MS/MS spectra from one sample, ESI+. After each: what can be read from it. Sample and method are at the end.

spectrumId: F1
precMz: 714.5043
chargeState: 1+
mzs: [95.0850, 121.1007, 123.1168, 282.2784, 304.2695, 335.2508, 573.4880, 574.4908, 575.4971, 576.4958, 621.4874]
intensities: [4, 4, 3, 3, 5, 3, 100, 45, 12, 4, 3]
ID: [M+H]+ of PE 34:3, C39H72NO8P (rule-based lipid annotation). Only the total of carbons and double bonds is known. Eluted at 10.8 min.
Fragment ions: 573.4880 = C37H65O4+

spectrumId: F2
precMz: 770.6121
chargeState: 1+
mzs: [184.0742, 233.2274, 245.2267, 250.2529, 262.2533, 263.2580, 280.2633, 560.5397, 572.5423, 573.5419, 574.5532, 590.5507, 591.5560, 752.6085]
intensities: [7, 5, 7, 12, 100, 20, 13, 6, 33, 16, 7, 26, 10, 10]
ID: [M+H]+ of HexCer 38:2;O3, C44H83NO9. Eluted at 11.0 min.
Fragment ions: 590.5507 = C38H72NO3+; 574.5532 = C38H72NO2+; 572.5423 = C38H70NO2+; 560.5397 = C37H70NO2+; 280.2633 = C18H34NO+; 262.2533 = C18H32N+; 250.2529 = C17H32N+; 245.2267 = C18H29+; 233.2274 = C17H29+

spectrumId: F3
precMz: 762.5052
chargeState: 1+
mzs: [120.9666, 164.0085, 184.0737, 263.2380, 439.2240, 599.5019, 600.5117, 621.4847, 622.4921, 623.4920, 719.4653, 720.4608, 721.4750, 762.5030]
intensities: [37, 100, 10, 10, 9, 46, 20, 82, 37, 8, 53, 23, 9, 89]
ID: Ion formula C41H74NNaO8P+; adduct and structure open. Likely class: Glycerophospholipids. Eluted at 11.4 min.
Fragment ions: 762.5030 = C41H74NNaO8P+ precursor; 721.4750 = C39H71NaO8P+ loss of C2H3N; 719.4653 = C39H69NaO8P+ loss of C2H5N; 622.4921 = C35H70NNaO4P+; 621.4847 = C39H66NaO4+; 439.2240 = C23H36O6P+; 263.2380 = C18H31O+; 164.0085 = C2H8NNaO4P+

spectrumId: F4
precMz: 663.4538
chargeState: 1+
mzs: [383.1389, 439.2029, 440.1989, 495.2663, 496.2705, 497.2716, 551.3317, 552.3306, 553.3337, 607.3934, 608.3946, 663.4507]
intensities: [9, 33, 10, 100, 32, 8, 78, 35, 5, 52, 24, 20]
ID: Putatively Tris(2,4-di-tert-butylphenyl)phosphate (C42H63O4P, [M+H]+): CC(C)(C)c1ccc(OP(=O)(Oc2ccc(C(C)(C)C)cc2C(C)(C)C)Oc2ccc(C(C)(C)C)cc2C(C)(C)C)c(C(C)(C)C)c1. Belongs to Organic acids and derivatives > Organic phosphoric acids and derivatives. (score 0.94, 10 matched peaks). Eluted at 11.8 min.
Fragment ions: 663.4507 = C42H64O4P+ precursor; 607.3934 = C38H56O4P+ loss of C4H8; 495.2663 = C30H40O4P+; 439.2029 = C26H32O4P+; 383.1389 = C22H24O4P+

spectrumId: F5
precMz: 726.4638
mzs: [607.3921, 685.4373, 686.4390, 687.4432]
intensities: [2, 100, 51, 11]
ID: Not annotated. Eluted at 11.8 min.

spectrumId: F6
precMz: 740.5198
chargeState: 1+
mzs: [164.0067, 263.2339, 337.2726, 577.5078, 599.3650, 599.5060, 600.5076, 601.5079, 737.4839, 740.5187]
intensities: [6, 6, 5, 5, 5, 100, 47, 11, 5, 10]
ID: Fragments are those of a phosphatidylethanolamine. Mass fits PE 36:4, C41H74NO8P, as [M+H]+. Only the total of carbons and double bonds is known. Eluted at 11.9 min.
Fragment ions: 740.5187 = C41H75NO8P+ precursor; 599.5060 = C39H67O4+; 337.2726 = C21H37O3+

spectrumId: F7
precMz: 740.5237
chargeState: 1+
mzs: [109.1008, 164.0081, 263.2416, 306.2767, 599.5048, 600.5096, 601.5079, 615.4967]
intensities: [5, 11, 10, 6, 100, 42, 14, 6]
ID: Lipid: PE 36:4 (C41H74NO8P, [M+H]+). Sum composition; the individual chains are not resolved. Eluted at 11.9 min.
Fragment ions: 615.4967 = C39H67O5+; 599.5048 = C39H67O4+; 109.1008 = C8H13+

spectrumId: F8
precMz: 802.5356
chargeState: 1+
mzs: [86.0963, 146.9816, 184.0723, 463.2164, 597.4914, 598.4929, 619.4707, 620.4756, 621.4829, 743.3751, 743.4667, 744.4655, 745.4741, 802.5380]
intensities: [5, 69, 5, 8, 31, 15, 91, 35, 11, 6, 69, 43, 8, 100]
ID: [M+Na]+ of PC 36:5, C44H78NO8P. Eluted at 13.1 min.
Fragment ions: 802.5380 = C44H78NNaO8P+ precursor; 146.9816 = C2H5NaO4P+; 86.0963 = C5H12N+

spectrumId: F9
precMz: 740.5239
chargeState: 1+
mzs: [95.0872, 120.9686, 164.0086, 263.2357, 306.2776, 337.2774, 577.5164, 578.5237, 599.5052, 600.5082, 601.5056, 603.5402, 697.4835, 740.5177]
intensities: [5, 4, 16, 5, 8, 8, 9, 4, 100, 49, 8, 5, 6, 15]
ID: Ion formula C41H75NO8P+; adduct and structure open. Likely class: Glycerophospholipids. Eluted at 13.1 min.
Fragment ions: 740.5177 = C41H75NO8P+ precursor; 599.5052 = C39H67O4+; 577.5164 = C37H69O4+; 263.2357 = C18H31O+

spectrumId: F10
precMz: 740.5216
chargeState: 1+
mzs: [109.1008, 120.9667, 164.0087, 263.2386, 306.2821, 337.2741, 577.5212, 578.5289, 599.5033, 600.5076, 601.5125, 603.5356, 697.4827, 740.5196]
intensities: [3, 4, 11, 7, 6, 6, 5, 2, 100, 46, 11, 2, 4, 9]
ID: [M+H]+ of PE 36:4, C41H74NO8P (rule-based lipid annotation). Eluted at 13.1 min.
Fragment ions: 740.5196 = C41H75NO8P+ precursor; 697.4827 = C39H70O8P+ loss of C2H5N; 599.5033 = C39H67O4+; 337.2741 = C21H37O3+

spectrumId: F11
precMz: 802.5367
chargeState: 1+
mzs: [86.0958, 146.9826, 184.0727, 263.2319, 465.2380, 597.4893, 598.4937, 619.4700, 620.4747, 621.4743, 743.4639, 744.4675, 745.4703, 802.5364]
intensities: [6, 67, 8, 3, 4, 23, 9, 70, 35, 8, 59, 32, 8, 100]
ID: [M+Na]+ of PC 36:5, C44H78NO8P. Eluted at 13.1 min.
Fragment ions: 802.5364 = C44H78NNaO8P+ precursor; 744.4675 = C41H70NaO8P+•; 743.4639 = C41H69NaO8P+ loss of C3H9N; 597.4893 = C39H65O4+; 146.9826 = C2H5NaO4P+; 86.0958 = C5H12N+

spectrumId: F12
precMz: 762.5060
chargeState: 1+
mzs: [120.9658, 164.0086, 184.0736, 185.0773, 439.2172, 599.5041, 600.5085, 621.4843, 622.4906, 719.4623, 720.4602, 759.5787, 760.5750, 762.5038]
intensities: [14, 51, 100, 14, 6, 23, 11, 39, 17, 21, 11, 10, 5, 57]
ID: Ion formula C41H74NNaO8P+; adduct and structure open. Likely class: Glycerophospholipids. Eluted at 13.1 min.
Fragment ions: 762.5038 = C41H74NNaO8P+ precursor; 720.4602 = C38H68NNaO8P+ loss of C3H6; 719.4623 = C39H69NaO8P+ loss of C2H5N; 621.4843 = C39H66NaO4+; 599.5041 = C39H67O4+; 164.0086 = C2H8NNaO4P+

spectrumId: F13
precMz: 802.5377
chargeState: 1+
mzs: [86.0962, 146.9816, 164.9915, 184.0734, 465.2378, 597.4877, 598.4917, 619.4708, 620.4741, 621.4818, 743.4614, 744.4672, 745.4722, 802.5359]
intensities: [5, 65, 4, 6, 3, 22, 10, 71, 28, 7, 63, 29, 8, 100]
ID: [M+Na]+ of PC 36:5, C44H78NO8P. Eluted at 13.1 min.
Fragment ions: 802.5359 = C44H78NNaO8P+ precursor; 743.4614 = C41H69NaO8P+ loss of C3H9N; 164.9915 = C2H7NaO5P+; 146.9816 = C2H5NaO4P+; 86.0962 = C5H12N+

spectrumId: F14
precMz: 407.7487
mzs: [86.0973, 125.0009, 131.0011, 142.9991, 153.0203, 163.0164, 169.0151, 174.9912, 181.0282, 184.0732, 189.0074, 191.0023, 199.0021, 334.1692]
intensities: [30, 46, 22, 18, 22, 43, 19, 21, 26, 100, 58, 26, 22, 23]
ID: No confident match or formula. Eluted at 13.2 min.

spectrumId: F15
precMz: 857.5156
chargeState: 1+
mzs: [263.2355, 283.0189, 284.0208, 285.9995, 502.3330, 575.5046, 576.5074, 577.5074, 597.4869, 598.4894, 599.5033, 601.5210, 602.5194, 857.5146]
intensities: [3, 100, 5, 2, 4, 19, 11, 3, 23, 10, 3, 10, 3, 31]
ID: C43H79NaO13P+; most likely C43H79O13P as [M+Na]+. No structure assigned. Likely class: Glycerophospholipids. Eluted at 13.2 min.
Fragment ions: 857.5146 = C43H79NaO13P+ precursor; 601.5210 = C39H69O4+; 575.5046 = C37H67O4+; 283.0189 = C6H13NaO9P+

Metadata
Source given for the study: food metagenome
Mass spectrometer: maXis
Preparation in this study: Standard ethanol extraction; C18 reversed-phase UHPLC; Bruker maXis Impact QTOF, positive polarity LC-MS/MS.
Run details: extract: ethanol; method: C18 RP-UHPLC, positive mode, maXis Impact
Data set: GFOP - Food - Plate20 fruit/veg
